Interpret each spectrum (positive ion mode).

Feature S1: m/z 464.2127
462.2498:5%
243.0632:5% [C14H11O4+]
163.0606:21% [C6H11O5+]
147.0459:12%
146.0566:6%
145.0936:4%
145.0490:100% [C6H9O4+]
136.0769:13%
129.1017:24%
128.0422:7%
127.0385:74% [C6H7O3+]
120.0794:8%
115.0380:4% [C5H7O3+]
110.0715:8%
109.0282:18% [C6H5O2+]
105.0687:11% [C8H9+]
99.0433:6% [C5H7O2+]
97.0288:31% [C5H5O2+]
91.0384:6% [C3H7O3+]
86.0337:5%
85.0286:60% [C4H5O2+]
84.0810:7%
-> Ion C20H34NO11+, likely [M+NH4]+ of C20H30O11; structure open. Likely class: Organooxygen compounds. (p = 0.95). Eluted at 3.1 min.
Ranked candidates for C20H30O11 [M+NH4]+: OCC1OC(OCC2OC(OCCc3ccccc3)C(O)C(O)C2O)C(O)C(O)C1O, p=13%; Phenethyl sophoroside, OCC1OC(OC2C(OCCc3ccccc3)OC(CO)C(O)C2O)C(O)C(O)C1O, p=7%; something else, p=80%

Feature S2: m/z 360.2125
247.1315:9% [C15H19O3+]
229.1165:11% [C10H17N2O4+]
212.0900:16% [C10H14NO4+]
202.1283:19%
201.1228:100% [C9H17N2O3+]
200.1403:22% [C9H18N3O2+]
187.1074:9% [C8H15N2O3+]
184.1103:6% [C13H14N+]
183.1120:15% [C9H15N2O2+]
181.1210:8% [C11H17O2+]
166.0856:15% [C9H12NO2+]
163.1111:6% [C11H15O+]
156.1015:40% [C8H14NO2+]
155.1176:27% [C8H15N2O+]
141.1006:35% [C7H13N2O+]
138.0882:8% [C3H12N3O3+]
132.1004:16% [C6H14NO2+]
129.1023:19% [C6H13N2O+]
120.0803:15% [C8H10N+]
110.0711:11% [C5H8N3+]
88.0384:13% [C3H6NO2+]
86.0963:60% [C5H12N+]
-> Ion C16H30N3O6+, likely [M+H]+ of C16H29N3O6; structure open. (p = 0.95). Eluted at 3.5 min.

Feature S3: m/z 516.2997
500.2740:22% [C21H42NO12+ (CH4 lost)]
499.2757:81% [C22H43O12+ (NH3 lost)]
305.1607:28%
261.1341:29% [C12H21O6+]
243.1206:12% [C12H19O5+]
177.1126:26% [C8H17O4+]
173.0822:17% [C8H13O4+]
155.0700:47% [C8H11O3+]
151.0957:13% [C6H15O4+]
137.0595:12% [C8H9O2+]
136.0757:25%
133.0855:100% [C6H13O3+]
131.0697:18% [C6H11O3+]
129.1014:53%
129.0542:13% [C6H9O3+]
125.0586:14% [C7H9O2+]
120.0790:15%
111.0441:34% [C6H7O2+]
99.0438:25% [C5H7O2+]
89.0593:40% [C4H9O2+]
87.0428:26% [C4H7O2+]
86.0961:21%
-> The ion is C22H46NO12+. (p = 0.92). Eluted at 3.6 min.

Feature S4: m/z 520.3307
520.3297:3% [C22H50NO12+ precursor]
504.3062:6%
503.3040:18% [C22H47O12+ (NH3 lost)]
356.1483:9%
236.0923:3%
221.1364:6% [C10H21O5+]
219.0990:8% [C13H15O3+]
178.1142:4%
177.1110:40% [C8H17O4+]
175.0957:5% [C8H15O4+]
136.0759:6%
134.0895:7%
133.0851:100% [C6H13O3+]
129.1012:15%
120.0805:9%
110.0707:3%
90.0631:3%
89.0595:76% [C4H9O2+]
87.0440:7% [C4H7O2+]
86.0962:7%
84.0812:3%
84.0443:3%
-> The ion is C22H50NO12+. Likely class: Organooxygen compounds. (p = 1.00). Eluted at 3.7 min.

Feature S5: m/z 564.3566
564.3579:6% [C24H54NO13+ precursor]
548.3307:7%
547.3306:28% [C24H51O13+ (NH3 lost)]
503.3027:3% [C22H47O12+ (C2H7NO lost)]
309.1905:3% [C14H29O7+]
265.1626:4% [C12H25O6+]
221.1362:8% [C10H21O5+]
178.1145:4%
177.1115:39% [C8H17O4+]
177.0524:5%
175.0966:5% [C8H15O4+]
136.0760:2%
134.0889:6%
133.0851:100% [C6H13O3+]
131.0708:4% [C6H11O3+]
129.1019:6%
120.0801:4%
110.0700:3%
90.0628:2%
89.0595:45% [C4H9O2+]
87.0431:4% [C4H7O2+]
86.0963:3%
-> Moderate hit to dodecaethylene glycol, OCCOCCOCCOCCOCCOCCOCCOCCOCCOCCOCCOCCO; C24H50O13 as [M+NH4]+. The formula is firmer than the structure. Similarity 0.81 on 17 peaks. Eluted at 3.8 min.

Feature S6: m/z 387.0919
207.0654:6% [C11H11O4+]
178.0586:12%
177.0540:100% [C10H9O3+]
175.0431:4%
149.0607:4%
145.0285:50% [C9H5O2+]
144.0821:4%
117.0328:7% [C8H5O+]
-> Ion C16H19O11+, likely [M+H]+ of C16H18O11; structure open. (p = 0.98). Eluted at 2.4 min.
Ranked candidates for C16H18O11 [M+H]+: O-Feruloylgalactaric acid, COc1cc(C=CC(=O)OC(C(=O)O)C(O)C(O)C(O)C(=O)O)ccc1O, p=30%; something else, p=70%

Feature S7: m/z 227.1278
191.1080:16% [C12H15O2+ (2 H2O lost)]
167.0703:18% [C9H11O3+ (C3H8O lost)]
163.1109:25% [C11H15O+ (CH2O2 + H2O lost)]
153.0547:13% [C8H9O3+ (C4H10O lost)]
149.0960:78% [C10H13O+ (C2H6O3 lost)]
147.0800:18% [C10H11O+ (C2H8O3 lost)]
145.0988:48%
137.0962:13% [C9H13O+ (C3H6O3 lost)]
131.0849:100% [C10H11+ (C2H8O4 lost)]
129.0695:23% [C10H9+ (C2H10O4 lost)]
121.1001:24% [C9H13+]
121.0658:15% [C8H9O+]
119.0850:20% [C9H11+]
117.0679:19% [C9H9+]
116.0634:15%
109.0641:14% [C7H9O+]
107.0861:41% [C8H11+]
107.0496:34% [C7H7O+]
105.0697:35% [C8H9+]
93.0701:39% [C7H9+]
91.0540:42% [C7H7+]
79.0550:18% [C6H7+]
-> [M+H]+ of 12-hydroxyjasmonic acid (C12H18O4); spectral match. O=C(O)CC1CCC(=O)C1CC=CCCO Stereochemistry is not determined. Eluted at 3.1 min.

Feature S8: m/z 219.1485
202.1195:3%
172.0752:5%
171.0667:4%
170.0601:3%
146.0566:3%
144.0815:10% [C10H10N+ (C3H9NO lost)]
143.0709:3%
142.0647:3%
132.0518:10%
131.0490:100% [C9H7O+ (C4H12N2 lost)]
117.0685:3%
104.0567:3%
103.0547:46% [C8H7+]
-> Ion C13H19N2O+, likely [M+H]+ of C13H18N2O; structure open. Likely class: Cinnamic acids and derivatives. (p = 0.98). Eluted at 3.3 min.
Ranked candidates for C13H18N2O [M+H]+: Cinnamoyl putrescin, NCCCCNC(=O)C=Cc1ccccc1, p=16%; something else, p=84%

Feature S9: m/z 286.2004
286.2028:8% [C15H28NO4+ precursor]
228.1295:10%
227.1269:100% [C12H19O4+ (C3H9N lost)]
225.1105:6%
201.0557:9%
179.0512:6%
165.0906:14%
151.0565:5%
138.0984:3%
137.0954:23% [C9H13O+]
137.0534:4%
135.0443:4% [C8H7O2+]
127.0752:11% [C7H11O2+]
123.0246:4%
119.0847:6% [C9H11+]
113.0590:6% [C6H9O2+]
109.1003:12% [C8H13+]
109.0643:7% [C7H9O+]
105.0691:3%
101.0581:11% [C5H9O2+]
99.0440:7% [C5H7O2+]
81.0707:6% [C6H9+]
-> The ion is C15H28NO4+. (p = 0.99). Eluted at 3.7 min.

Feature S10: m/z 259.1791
243.1544:8%
242.1528:69% [C16H20NO+ (NH3 lost)]
230.1524:43% [C15H20NO+ (CH3N lost)]
213.1126:4%
212.1055:4%
200.1050:12% [C13H14NO+ (C3H9N lost)]
199.0979:6%
198.0907:15%
187.0958:4%
186.0903:26% [C12H12NO+ (C4H11N lost)]
185.0822:51%
184.0750:41%
174.0890:9%
173.0816:11%
172.0742:23% [C11H10NO+ (C5H13N lost)]
171.0666:7%
170.0580:5%
161.0778:10%
160.0750:100% [C10H10NO+ (C6H13N lost)]
159.0702:12%
148.0759:4% [C9H10NO+]
146.0587:18% [C9H8NO+]
-> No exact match. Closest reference: Piperine, O=C(C=CC=Cc1ccc2c(c1)OCO2)N1CCCCC1 ([M+NH4]+ 303.1703), shifted by -43.9898 (-CO2). That gives C16H19NO ([M+NH4]+). Likely change: a carboxyl group missing. Treat the relationship as a lead only. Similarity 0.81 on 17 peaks. Eluted at 3.9 min.

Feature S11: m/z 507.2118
507.2132:7% [C20H35N4O9S+ precursor]
490.1903:5% [C20H32N3O9S+ (NH3 lost)]
378.1683:22% [C15H28N3O6S+]
266.0877:12%
265.0855:100%
248.0594:10% [C9H14NO5S+]
243.1340:22% [C11H19N2O4+]
202.0530:23% [C8H12NO3S+]
197.1252:5% [C5H17N4O4+]
152.1071:9% [C9H14NO+]
149.0954:33% [C10H13O+]
145.0520:6%
141.0189:9% [C6H5O4+]
136.0749:6% [C8H10NO+]
136.0430:49% [C4H10NO2S+]
130.0486:14% [C5H8NO3+]
129.1041:11%
120.0190:4%
119.0852:6% [C9H11+]
119.0156:63% [C4H7O2S+]
102.0553:5% [C4H8NO2+]
86.0968:23% [C5H12N+]
-> Ion C20H35N4O9S+, likely [M+H]+ of C20H34N4O9S; structure open. Likely class: Carboxylic acids and derivatives. (p = 0.95). Eluted at 3.0 min.
Ranked candidates for C20H34N4O9S [M+H]+: CSCC(NC(=O)CCC(NC(=O)C(CC(C)C)NC(=O)CCC(N)C(=O)O)C(=O)O)C(=O)O (in silico), p=18%; something else, p=82%

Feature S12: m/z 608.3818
608.3789:9% [C26H58NO14+ precursor]
592.3752:13%
591.3560:25% [C26H55O14+ (NH3 lost)]
303.0495:9%
271.0596:19%
221.1361:6% [C10H21O5+]
201.1224:5%
197.1269:5%
177.1113:44% [C8H17O4+]
175.0953:5% [C8H15O4+]
156.0753:4%
136.0752:11%
134.0896:6%
133.0849:100% [C6H13O3+]
131.0700:5% [C6H11O3+]
129.1013:21%
120.0807:8%
110.0694:4%
89.0597:56% [C4H9O2+]
87.0436:4% [C4H7O2+]
86.0963:8%
84.0804:7%
-> [M+NH4]+ of C26H54O14: HO-PEG13-OH, OCCOCCOCCOCCOCCOCCOCCOCCOCCOCCOCCOCCOCCO. Likely class: Organooxygen compounds. (p = 0.92). Eluted at 3.9 min.
Ranked candidates for C26H54O14 [M+NH4]+: HO-PEG13-OH, OCCOCCOCCOCCOCCOCCOCCOCCOCCOCCOCCOCCOCCO, p=92%; something else, p=8%

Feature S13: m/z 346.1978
330.1164:9%
329.1155:26%
311.1025:12%
301.1160:8%
283.1067:11%
265.0919:8%
257.0916:8%
239.0805:10%
211.0901:17% [C6H15N2O6+]
194.0822:7%
193.0727:7% [C7H13O6+]
188.1106:10%
187.1077:100% [C8H15N2O3+]
170.0813:11% [C8H12NO3+]
166.0854:16% [C9H12NO2+]
142.0854:37% [C7H12NO2+]
129.0993:8%
127.0855:16% [C6H11N2O+]
120.0826:7%
88.0396:7% [C3H6NO2+]
84.0815:8% [C5H10N+]
72.0819:10% [C4H10N+]
-> Ion C15H28N3O6+, likely [M+H]+ of C15H27N3O6; structure open. (p = 0.92). Eluted at 2.9 min.
Ranked candidates for C15H27N3O6 [M+H]+: Asp-Val-Leu, CC(C)CC(NC(=O)C(NC(=O)C(N)CC(=O)O)C(C)C)C(=O)O, p=7%; Asp-Val-Ile, CCC(C)C(NC(=O)C(NC(=O)C(N)CC(=O)O)C(C)C)C(=O)O, p=5%; something else, p=88%

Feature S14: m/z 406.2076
307.1194:10% [C16H19O6+ (C2H13NO3 lost)]
227.0910:22% [C11H15O5+]
210.1215:20%
209.1169:94% [C12H17O3+]
209.0797:19% [C11H13O4+]
191.1077:29% [C12H15O2+]
177.0544:13% [C10H9O3+]
167.0711:100% [C9H11O3+]
163.1123:10% [C11H15O+]
156.0777:13%
149.0970:36% [C10H13O+]
145.1024:23% [C11H13+]
136.0748:11%
133.1009:10% [C10H13+]
132.0889:10%
131.0862:43% [C10H11+]
129.1014:24%
121.1001:12% [C9H13+]
121.0639:8% [C8H9O+]
120.0806:11%
110.0715:13%
86.0966:11%
-> Ion C18H32NO9+, likely [M+NH4]+ of C18H28O9; structure open. (p = 0.92). Eluted at 3.0 min.
Ranked candidates for C18H28O9 [M+NH4]+: CC=CC(CC1C(=O)CCC1CC(=O)O)OC1OC(CO)C(O)C(O)C1O, p=6%; beta-Glucopyranosyl-11-hydroxyjasmonic acid, CC(C=CCC1C(=O)CCC1CC(=O)O)OC1OC(CO)C(O)C(O)C1O, p=4%; 12:4+3O fatty acyl hexoside, O=C(O)CC1CCC(=O)C1CC=CCCOC1OC(CO)C(O)C(O)C1O, p=3%; something else, p=87%

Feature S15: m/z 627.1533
466.1047:3%
465.1015:13% [C21H21O12+]
305.0539:2%
304.0526:16%
303.0493:100% [C15H11O7+]
-> The ion is C27H31O17+. Likely class: Flavonoids. (p = 0.99). Eluted at 3.5 min.
Ranked candidates: Delphinidin 3,5-diglucoside, OCC1OC(Oc2cc3c(OC4OC(CO)C(O)C(O)C4O)cc(O)cc3[o+]c2-c2cc(O)c(O)c(O)c2)C(O)C(O)C1O as [M]+, p=18%; q-Gal-glu, O=c1c(OC2OC(CO)C(O)C(O)C2O)c(-c2ccc(O)c(O)c2)oc2cc(OC3OC(CO)C(O)C(O)C3O)cc(O)c12 as [M+H]+, p=8%; something else, p=74%

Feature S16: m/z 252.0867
206.0800:10% [C11H12NO3+ (CH2O2 lost)]
163.0370:7% [C9H7O3+ (C3H7NO2 lost)]
146.0605:15% [C9H8NO+]
143.0833:6%
129.1007:6%
121.0821:8%
120.0802:100% [C8H10N+]
118.0661:5% [C8H8N+]
112.0881:7%
103.0532:13% [C8H7+]
95.0494:7% [C6H7O+]
84.0804:14% [C5H10N+]
-> Ion C12H14NO5+, likely [M+H]+ of C12H13NO5; structure open. (p = 0.96). Eluted at 3.2 min.
Ranked candidates for C12H13NO5 [M+H]+: n-carboxyacetyl-d-phenylalanine, O=C(O)CC(=O)NC(Cc1ccccc1)C(=O)O, p=51%; something else, p=49%

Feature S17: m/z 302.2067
283.1086:9%
216.1247:14% [C10H18NO4+ (C4H10N2 lost)]
211.0849:9%
202.1081:20% [C9H16NO4+]
186.0897:5%
185.0716:8%
171.1129:10% [C8H15N2O2+]
167.0587:5%
159.0648:7% [C7H11O4+]
145.0477:11%
144.1187:7%
143.1178:100% [C7H15N2O+]
132.1020:9% [C6H14NO2+]
129.1012:8% [C6H13N2O+]
123.1165:16% [C9H15+]
115.0345:5%
112.0836:6%
110.0728:6%
102.0906:14% [C5H12NO+]
99.0452:7% [C5H7O2+]
87.1002:8%
86.0963:92% [C5H12N+]
-> Ion C14H28N3O4+, likely [M+H]+ of C14H27N3O4; structure open. (p = 0.96). Eluted at 3.5 min.

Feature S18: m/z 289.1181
226.0870:13% [C14H12NO2+ (CH5NO2 lost)]
217.1069:5%
216.1019:21% [C13H14NO2+ (C2H3NO2 lost)]
210.0935:16% [C14H12NO+ (CH5NO3 lost)]
198.0942:5%
197.0714:5% [C12H9N2O+ (C3H8O3 lost)]
184.0715:5%
182.0911:10%
180.0791:20% [C13H10N+]
172.0451:8%
171.0966:9%
170.0962:100% [C12H12N+]
169.0824:6%
168.0813:23% [C12H10N+]
167.0761:7%
158.0277:7%
156.0809:9% [C11H10N+]
144.0792:9% [C10H10N+]
143.0825:6% [C6H11N2O2+]
130.0647:9% [C9H8N+]
129.1007:18%
86.0942:7%
-> Ion C15H17N2O4+, likely [M+H]+ of C15H16N2O4; structure open. (p = 0.96). Eluted at 2.7 min.
Ranked candidates for C15H16N2O4 [M+H]+: O=C(O)CCC1NC(C(=O)O)Cc2c1[nH]c1ccccc21, p=49%; O=C(O)CCC1(C(=O)O)NCCc2c1[nH]c1ccccc21, p=9%; something else, p=42%

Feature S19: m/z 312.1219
178.0586:8%
177.0534:100% [C10H9O3+]
151.0381:18% [C8H7O3+]
149.0580:21% [C9H9O2+]
147.0329:6%
146.0334:8%
145.0277:77% [C9H5O2+]
135.0442:7% [C8H7O2+]
118.0370:6%
117.0325:21% [C8H5O+]
89.0385:8% [C7H5+]
84.0794:5% [C5H10N+]
-> The ion is C18H18NO4+. (p = 1.00). Eluted at 3.9 min.

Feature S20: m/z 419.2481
398.2526:3%
288.1535:3%
274.1177:3%
219.1320:16% [C9H19N2O4+]
201.1240:22% [C9H17N2O3+]
187.1062:4%
174.1308:12%
173.1280:100% [C8H17N2O2+]
159.1098:3%
159.0841:3%
155.0815:9% [C7H11N2O2+]
136.0775:6%
132.1016:21% [C6H14NO2+]
129.1013:11% [C6H13N2O+]
128.1061:9% [C7H14NO+]
127.0841:3%
120.0793:13% [C8H10N+]
116.0693:5% [C5H10NO2+]
110.0721:6% [C5H8N3+]
87.0556:3%
86.0963:23% [C5H12N+]
84.0803:6% [C5H10N+]
-> Ion C18H35N4O7+, likely [M+H]+ of C18H34N4O7; structure open. Likely class: Polypeptides. (p = 0.92). Eluted at 3.6 min.
Ranked candidates for C18H34N4O7 [M+H]+: CC(C)CC(NC(=O)C(CO)NC(=O)C(CC(C)C)NC(=O)C(N)CO)C(=O)O (in silico), p=4%; CCC(C)C(NC(=O)C(N)CO)C(=O)NC(CO)C(=O)NC(CC(C)C)C(=O)O (in silico), p=3%; CCC(C)C(NC(=O)C(CO)NC(=O)C(NC(=O)C(N)CO)C(C)CC)C(=O)O (in silico), p=3%; something else, p=90%

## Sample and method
Source given for the study: food metagenome
Mass spectrometer: maXis
Study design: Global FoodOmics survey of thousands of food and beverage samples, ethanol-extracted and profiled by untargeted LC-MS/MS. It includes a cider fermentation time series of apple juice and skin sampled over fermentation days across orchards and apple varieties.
Extract: ethanol-water
Method: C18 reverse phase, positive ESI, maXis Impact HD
Material: food
Dataset: GFOP - Food - Plate1-26;28
Tags: Food, Global FoodOmics, GFOP, Beverage
Repository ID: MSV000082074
